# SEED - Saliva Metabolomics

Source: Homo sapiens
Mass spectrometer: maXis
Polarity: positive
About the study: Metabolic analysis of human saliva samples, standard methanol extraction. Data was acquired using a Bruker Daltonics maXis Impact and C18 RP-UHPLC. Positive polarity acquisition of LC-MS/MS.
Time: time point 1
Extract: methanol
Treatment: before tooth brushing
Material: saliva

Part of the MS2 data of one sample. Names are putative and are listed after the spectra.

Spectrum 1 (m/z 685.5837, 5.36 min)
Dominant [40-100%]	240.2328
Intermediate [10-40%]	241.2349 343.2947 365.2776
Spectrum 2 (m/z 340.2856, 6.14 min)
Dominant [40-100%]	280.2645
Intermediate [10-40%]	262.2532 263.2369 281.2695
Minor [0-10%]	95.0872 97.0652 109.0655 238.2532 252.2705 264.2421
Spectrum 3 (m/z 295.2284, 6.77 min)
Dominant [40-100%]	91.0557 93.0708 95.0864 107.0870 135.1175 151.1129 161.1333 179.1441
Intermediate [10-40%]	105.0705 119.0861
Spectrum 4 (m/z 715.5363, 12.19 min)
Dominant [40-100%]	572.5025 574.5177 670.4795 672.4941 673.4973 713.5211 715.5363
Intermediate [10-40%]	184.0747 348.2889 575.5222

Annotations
1 (685.5837): Composition C38H77N4O6+; not identified further.
Peak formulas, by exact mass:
240.2328 = C15H30NO+
365.2776 = C16H37N4O5+
Possible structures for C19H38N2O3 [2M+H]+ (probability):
Lauramidopropyl betaine, CCCCCCCCCCCC(=O)NCCC[N+](C)(C)CC(=O)[O-], p=30%
none of these, p=70%
2 (340.2856): Composition C20H38NO3+; not identified further.
Peak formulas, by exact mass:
97.0652 = C6H9O+
109.0655 = C7H9O+
252.2705 = C17H34N+ loss of C3H4O3
262.2532 = C18H32N+ loss of C2H6O3
280.2645 = C18H34NO+ loss of C2H4O2
Possible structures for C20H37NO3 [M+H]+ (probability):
N-[(E,2S)-1-hydroxy-3-oxooctadec-4-en-2-yl]acetamide, CCCCCCCCCCCCCC=CC(=O)C(CO)NC(C)=O, p=39%
N-(4-oxo-6-tridecyloxan-3-yl)acetamide, CCCCCCCCCCCCCC1CC(=O)C(NC(C)=O)CO1, p=5%
CCCCCCCCCCCCCC=CC(=O)C(N)COC(C)=O (in silico), p=3%
none of these, p=53%
3 (295.2284): Likely formula C18H30O3 ([M+H]+, ion C18H31O3+).
Peak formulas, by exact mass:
91.0557 = C7H7+
93.0708 = C7H9+
95.0864 = C7H11+
105.0705 = C8H9+
107.0870 = C8H11+
119.0861 = C9H11+
135.1175 = C10H15+
151.1129 = C10H15O+
161.1333 = C12H17+
179.1441 = C12H19O+
4 (715.5363): Composition C37H77N2NaO7P+; not identified further. Likely class: Organic phosphoric acids and derivatives. Another ion of the same compound would help confirm this.
Peak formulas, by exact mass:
348.2889 = C20H39NNaO2+
574.5177 = C35H69NNaO3+
670.4795 = C35H70NNaO7P+ loss of C2H7N
715.5363 = C37H77N2NaO7P+ precursor
